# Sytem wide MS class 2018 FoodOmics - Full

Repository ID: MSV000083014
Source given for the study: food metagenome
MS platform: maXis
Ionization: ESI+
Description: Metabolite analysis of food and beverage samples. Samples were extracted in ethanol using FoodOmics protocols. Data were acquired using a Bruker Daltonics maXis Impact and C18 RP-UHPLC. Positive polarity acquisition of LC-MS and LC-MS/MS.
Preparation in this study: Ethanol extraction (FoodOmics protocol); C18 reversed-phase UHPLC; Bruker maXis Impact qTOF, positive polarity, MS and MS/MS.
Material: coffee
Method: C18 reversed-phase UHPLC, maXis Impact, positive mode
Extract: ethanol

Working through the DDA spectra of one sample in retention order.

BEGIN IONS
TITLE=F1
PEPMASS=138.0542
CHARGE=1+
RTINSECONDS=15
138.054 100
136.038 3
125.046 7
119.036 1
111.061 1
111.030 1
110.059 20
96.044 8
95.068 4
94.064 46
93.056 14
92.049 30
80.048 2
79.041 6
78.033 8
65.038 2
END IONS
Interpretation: The ion is C7H8NO2+.
Annotated peaks: 138.054: precursor | 125.046: C6H7NO2+• | 110.059: C6H8NO+ loss of CO | 96.044: C5H6NO+ loss of C2H2O | 94.064: C6H8N+ loss of CO2 | 93.056: C6H7N+• | 92.049: C6H6N+ loss of CH2O2 | 80.048: C5H6N+ loss of C2H2O2 | 79.041: C5H5N+• | 78.033: C5H4N+ loss of C2H4O2 | 65.038: C5H5+ loss of C2H3NO2

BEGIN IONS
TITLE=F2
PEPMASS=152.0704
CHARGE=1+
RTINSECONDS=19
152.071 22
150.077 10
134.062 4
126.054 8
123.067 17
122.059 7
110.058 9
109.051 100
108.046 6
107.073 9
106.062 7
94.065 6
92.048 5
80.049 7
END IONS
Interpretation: The ion is C8H10NO2+.
Annotated peaks: 152.071: precursor | 126.054: C6H8NO2+ loss of C2H2 | 123.067: C7H9NO+• | 122.059: C7H8NO+ loss of CH2O | 109.051: C6H7NO+• | 94.065: C6H8N+ loss of C2H2O2 | 92.048: C6H6N+ loss of C2H4O2 | 80.049: C5H6N+ loss of C3H4O2

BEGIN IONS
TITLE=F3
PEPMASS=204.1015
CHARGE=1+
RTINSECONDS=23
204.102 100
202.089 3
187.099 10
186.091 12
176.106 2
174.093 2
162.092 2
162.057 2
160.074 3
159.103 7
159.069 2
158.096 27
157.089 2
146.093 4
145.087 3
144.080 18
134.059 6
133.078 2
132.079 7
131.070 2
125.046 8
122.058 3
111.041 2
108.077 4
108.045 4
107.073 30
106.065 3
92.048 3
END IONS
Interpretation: The ion is C12H14NO2+.
Annotated peaks: 204.102: precursor | 187.099: C12H13NO+• | 186.091: C12H12NO+ loss of H2O | 176.106: C11H14NO+ loss of CO | 160.074: C10H10NO+ loss of C2H4O | 159.103: C11H13N+• | 158.096: C11H12N+ loss of CH2O2 | 144.080: C10H10N+ loss of C2H4O2 | 134.059: C8H8NO+ loss of C4H6O | 132.079: C9H10N+ loss of C3H4O2 | 125.046: C6H7NO2+• | 122.058: C7H8NO+ loss of C5H6O | 108.045: C6H6NO+ loss of C6H8O | 107.073: C7H9N+• | 106.065: C7H8N+ loss of C5H6O2 | 92.048: C6H6N+
Possible structures for C12H13NO2 [M+H]+ (probability): Cc1ccc(Cc2ccc(CO)o2)cn1 (in silico), p=0.11 | not listed, p=0.89

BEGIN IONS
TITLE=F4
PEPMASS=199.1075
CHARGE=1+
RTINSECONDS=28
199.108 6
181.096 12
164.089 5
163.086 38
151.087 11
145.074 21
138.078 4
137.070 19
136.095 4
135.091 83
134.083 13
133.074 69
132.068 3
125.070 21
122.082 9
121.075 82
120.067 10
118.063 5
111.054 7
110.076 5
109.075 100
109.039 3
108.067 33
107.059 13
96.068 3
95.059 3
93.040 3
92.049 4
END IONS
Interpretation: Ion C9H15N2O3+, likely [M+H]+ of C9H14N2O3; structure open.
Annotated peaks: 199.108: precursor | 181.096: C9H13N2O2+ loss of H2O | 163.086: C9H11N2O+ loss of 2 H2O | 151.087: C8H11N2O+ loss of CH4O2 | 145.074: C9H9N2+ loss of 3 H2O | 137.070: C7H9N2O+ loss of C2H6O2 | 135.091: C8H11N2+ loss of CH2O2 + H2O | 134.083: C8H10N2+• | 133.074: C8H9N2+ loss of CH6O3 | 125.070: C6H9N2O+ loss of C3H6O2 | 121.075: C7H9N2+ loss of C2H6O3 | 111.054: C5H7N2O+ loss of C4H8O2 | 109.075: C6H9N2+ loss of C3H6O3 | 108.067: C6H8N2+• | 107.059: C6H7N2+ loss of C3H8O3
Possible structures for C9H14N2O3 [M+H]+ (probability): 2-Methyl-3-(2',3',4'-trihydroxybutyl)pyrazine, Cc1nccnc1CC(O)C(O)CO, p=0.36 | 4-(6-methylpyrazin-2-yl)butane-1,2,3-triol, Cc1cncc(CC(O)C(O)CO)n1, p=0.17 | not listed, p=0.47

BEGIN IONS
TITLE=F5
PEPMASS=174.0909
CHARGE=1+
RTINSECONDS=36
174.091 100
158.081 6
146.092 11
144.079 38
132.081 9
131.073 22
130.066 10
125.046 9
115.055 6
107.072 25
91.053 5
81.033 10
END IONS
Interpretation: The ion is C11H12NO+.
Annotated peaks: 174.091: precursor | 144.079: C10H10N+ loss of CH2O | 132.081: C9H10N+ loss of C2H2O | 131.073: C9H9N+• | 130.066: C9H8N+ loss of C2H4O | 115.055: C9H7+ loss of C2H5NO | 107.072: C7H9N+• | 91.053: C7H7+ loss of C4H5NO | 81.033: C5H5O+ loss of C6H7N
Possible structures (probability): C[n+]1cccc(Cc2ccco2)c1 as [M]+ (in silico), p=0.06 | 5-(furan-2-ylmethyl)-2-methylpyridine, Cc1ccc(Cc2ccco2)cn1 as [M+H]+, p=0.04 | not listed, p=0.90

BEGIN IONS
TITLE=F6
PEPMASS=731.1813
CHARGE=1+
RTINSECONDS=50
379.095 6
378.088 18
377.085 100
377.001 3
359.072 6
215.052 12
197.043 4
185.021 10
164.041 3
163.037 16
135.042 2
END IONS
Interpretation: The ion is C32H36NaO18+.
Annotated peaks: 215.052: C7H12NaO6+ | 197.043: C9H9O5+ | 185.021: C9H6NaO3+ | 163.037: C9H7O3+

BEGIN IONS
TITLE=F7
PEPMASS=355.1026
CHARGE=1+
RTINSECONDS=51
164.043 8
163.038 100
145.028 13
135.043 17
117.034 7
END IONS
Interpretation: [M+H]+, C16H18O9, O=C(C=Cc1ccc(O)c(O)c1)OC1CC(O)(C(=O)O)CC(O)C1O, Chlorogenic Acid [level 2] Alternative with the same formula: Cryptochlorogenic acid (O=C(C=Cc1ccc(O)c(O)c1)OC1C(O)CC(O)(C(=O)O)CC1O).
Annotated peaks: 163.038: C9H7O3+ | 145.028: C9H5O2+ | 135.043: C8H7O2+ | 117.034: C8H5O+

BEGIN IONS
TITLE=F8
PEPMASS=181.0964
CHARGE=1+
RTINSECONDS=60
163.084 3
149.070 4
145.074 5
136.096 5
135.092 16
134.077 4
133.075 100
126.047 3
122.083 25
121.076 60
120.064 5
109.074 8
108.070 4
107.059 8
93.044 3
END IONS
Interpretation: The ion is C9H13N2O2+.
Annotated peaks: 145.074: C9H9N2+ loss of 2 H2O | 135.092: C8H11N2+ loss of CH2O2 | 133.075: C8H9N2+ loss of CH4O2 | 122.083: C7H10N2+• | 121.076: C7H9N2+ loss of C2H4O2 | 107.059: C6H7N2+ loss of C3H6O2

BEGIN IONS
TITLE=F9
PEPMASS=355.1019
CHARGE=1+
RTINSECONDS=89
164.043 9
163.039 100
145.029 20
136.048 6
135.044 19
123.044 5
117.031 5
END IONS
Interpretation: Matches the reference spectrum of Chlorogenic Acid. Formula C16H18O9, ion [M+H]+, structure O=C(C=Cc1ccc(O)c(O)c1)OC1CC(O)(C(=O)O)CC(O)C1O. The isomer Cryptochlorogenic acid (O=C(C=Cc1ccc(O)c(O)c1)OC1C(O)CC(O)(C(=O)O)CC1O) fits about as well.
Annotated peaks: 163.039: C9H7O3+ | 145.029: C9H5O2+ | 135.044: C8H7O2+

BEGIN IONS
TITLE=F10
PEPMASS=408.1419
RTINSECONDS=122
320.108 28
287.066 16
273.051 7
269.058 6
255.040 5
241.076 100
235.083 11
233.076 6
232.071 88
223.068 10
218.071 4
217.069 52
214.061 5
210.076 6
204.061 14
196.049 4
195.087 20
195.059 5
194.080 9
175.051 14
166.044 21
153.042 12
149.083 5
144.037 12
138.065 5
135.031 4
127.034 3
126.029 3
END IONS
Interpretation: No confident match or formula.

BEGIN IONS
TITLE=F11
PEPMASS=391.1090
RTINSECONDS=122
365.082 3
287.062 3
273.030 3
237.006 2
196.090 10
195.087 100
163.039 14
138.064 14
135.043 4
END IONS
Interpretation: Unassigned.

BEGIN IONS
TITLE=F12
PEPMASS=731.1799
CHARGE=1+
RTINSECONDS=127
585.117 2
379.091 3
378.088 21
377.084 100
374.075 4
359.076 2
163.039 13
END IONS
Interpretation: The ion is C32H36NaO18+.
Annotated peaks: 163.039: C9H7O3+

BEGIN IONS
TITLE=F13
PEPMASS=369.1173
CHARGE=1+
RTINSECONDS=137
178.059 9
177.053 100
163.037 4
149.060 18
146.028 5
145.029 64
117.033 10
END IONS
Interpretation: 3-O-Feruloylquinic acid, COc1cc(C=CC(=O)OC2CC(O)(C(=O)O)CC(O)C2O)ccc1O or a close isomer (C17H20O9, [M+H]+).
Annotated peaks: 177.053: C10H9O3+ | 149.060: C9H9O2+ | 145.029: C9H5O2+ | 117.033: C8H5O+
Possible structures for C17H20O9 [M+H]+ (probability): 3-O-Feruloylquinic acid, COc1cc(C=CC(=O)OC2CC(O)(C(=O)O)CC(O)C2O)ccc1O, p=0.38 | COc1ccc(C=CC(=O)OC2CC(O)(C(=O)O)CC(O)C2O)cc1O, p=0.08 | 4-Feruloylquinic acid, COc1cc(C=CC(=O)OC2C(O)CC(O)(C(=O)O)CC2O)ccc1O, p=0.04 | not listed, p=0.50

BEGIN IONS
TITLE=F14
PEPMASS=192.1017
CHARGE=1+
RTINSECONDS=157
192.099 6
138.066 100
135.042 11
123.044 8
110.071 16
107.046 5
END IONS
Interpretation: The ion is C11H14NO2+.
Annotated peaks: 192.099: precursor | 138.066: C8H10O2+• | 135.042: C8H7O2+ loss of C3H7N | 123.044: C7H7O2+ loss of C4H7N

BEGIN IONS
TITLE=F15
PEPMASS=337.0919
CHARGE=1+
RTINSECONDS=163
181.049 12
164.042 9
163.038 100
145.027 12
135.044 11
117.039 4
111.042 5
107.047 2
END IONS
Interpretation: Ion C16H17O8+, likely [M+H]+ of C16H16O8; structure open.
Annotated peaks: 181.049: C9H9O4+ | 163.038: C9H7O3+ | 145.027: C9H5O2+ | 135.044: C8H7O2+
Possible structures for C16H16O8 [M+H]+ (probability): Dactylifric acid, O=C(C=Cc1ccc(O)c(O)c1)OC1C=C(C(=O)O)CC(O)C1O, p=0.14 | 3-Caffeoylquinic acid lactone, O=C(C=Cc1ccc(O)c(O)c1)OC1CC2(O)CC(OC2=O)C1O, p=0.09 | 4-o-caffeoylshikimic acid, O=C(C=Cc1ccc(O)c(O)c1)OC1C(O)C=C(C(=O)O)CC1O, p=0.07 | O=C(C=Cc1ccc(O)c(O)c1)OC12CC(O)C(O)C(C1)OC2=O, p=0.05 | not listed, p=0.65

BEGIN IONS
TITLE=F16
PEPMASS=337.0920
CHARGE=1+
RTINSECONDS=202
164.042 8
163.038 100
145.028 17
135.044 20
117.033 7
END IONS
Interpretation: The ion is C16H17O8+.
Annotated peaks: 163.038: C9H7O3+ | 145.028: C9H5O2+ | 135.044: C8H7O2+ | 117.033: C8H5O+

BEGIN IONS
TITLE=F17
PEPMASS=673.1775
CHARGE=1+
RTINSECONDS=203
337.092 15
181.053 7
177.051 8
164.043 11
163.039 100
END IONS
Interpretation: The ion is C32H33O16+.
Annotated peaks: 337.092: C16H17O8+ | 163.039: C9H7O3+

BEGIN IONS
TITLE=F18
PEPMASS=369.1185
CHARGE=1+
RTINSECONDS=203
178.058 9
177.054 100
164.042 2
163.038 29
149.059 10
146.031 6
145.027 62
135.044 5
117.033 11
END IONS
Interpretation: 3-O-Feruloylquinic acid, COc1cc(C=CC(=O)OC2CC(O)(C(=O)O)CC(O)C2O)ccc1O or a close isomer (C17H20O9, [M+H]+).
Annotated peaks: 177.054: C10H9O3+ | 163.038: C9H7O3+ | 149.059: C9H9O2+ | 145.027: C9H5O2+ | 135.044: C8H7O2+ | 117.033: C8H5O+
Possible structures for C17H20O9 [M+H]+ (probability): 3-O-Feruloylquinic acid, COc1cc(C=CC(=O)OC2CC(O)(C(=O)O)CC(O)C2O)ccc1O, p=0.35 | COc1ccc(C=CC(=O)OC2CC(O)(C(=O)O)CC(O)C2O)cc1O, p=0.08 | 4-Feruloylquinic acid, COc1cc(C=CC(=O)OC2C(O)CC(O)(C(=O)O)CC2O)ccc1O, p=0.04 | not listed, p=0.53

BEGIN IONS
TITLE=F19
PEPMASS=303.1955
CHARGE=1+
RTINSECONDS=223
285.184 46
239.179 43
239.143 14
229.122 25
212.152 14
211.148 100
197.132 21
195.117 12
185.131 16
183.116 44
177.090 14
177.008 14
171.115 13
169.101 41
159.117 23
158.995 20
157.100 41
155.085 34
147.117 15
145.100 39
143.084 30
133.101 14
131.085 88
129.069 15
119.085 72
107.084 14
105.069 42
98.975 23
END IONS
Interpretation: The ion is C19H27O3+.
Annotated peaks: 285.184: C19H25O2+ loss of H2O | 239.179: C18H23+ loss of CH2O2 + H2O | 239.143: C17H19O+ loss of C2H8O2 | 229.122: C15H17O2+ loss of C4H10O | 211.148: C16H19+ loss of C3H8O3 | 197.132: C15H17+ | 185.131: C14H17+ | 183.116: C14H15+ | 177.090: C11H13O2+ | 171.115: C13H15+ | 169.101: C13H13+ | 159.117: C12H15+ | 157.100: C12H13+ | 155.085: C12H11+ | 147.117: C11H15+ | 145.100: C11H13+ | 143.084: C11H11+ | 133.101: C10H13+ | 131.085: C10H11+ | 129.069: C10H9+ | 119.085: C9H11+ | 107.084: C8H11+ | 105.069: C8H9+

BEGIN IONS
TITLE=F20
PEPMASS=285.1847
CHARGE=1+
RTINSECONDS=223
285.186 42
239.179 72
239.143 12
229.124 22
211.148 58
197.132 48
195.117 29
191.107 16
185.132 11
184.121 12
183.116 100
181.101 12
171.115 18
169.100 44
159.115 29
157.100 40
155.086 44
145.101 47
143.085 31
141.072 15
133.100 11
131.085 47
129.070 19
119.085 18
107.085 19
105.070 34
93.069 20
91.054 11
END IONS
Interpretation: The ion is C19H25O2+.
Annotated peaks: 285.186: precursor | 239.179: C18H23+ loss of CH2O2 | 239.143: C17H19O+ loss of C2H6O | 211.148: C16H19+ loss of C3H6O2 | 197.132: C15H17+ loss of C4H8O2 | 195.117: C15H15+ loss of C4H10O2 | 191.107: C12H15O2+ loss of C7H10 | 185.132: C14H17+ | 183.116: C14H15+ | 181.101: C14H13+ | 171.115: C13H15+ | 169.100: C13H13+ | 159.115: C12H15+ | 157.100: C12H13+ | 155.086: C12H11+ | 145.101: C11H13+ | 143.085: C11H11+ | 133.100: C10H13+ | 131.085: C10H11+ | 129.070: C10H9+ | 119.085: C9H11+ | 107.085: C8H11+ | 105.070: C8H9+ | 93.069: C7H9+ | 91.054: C7H7+
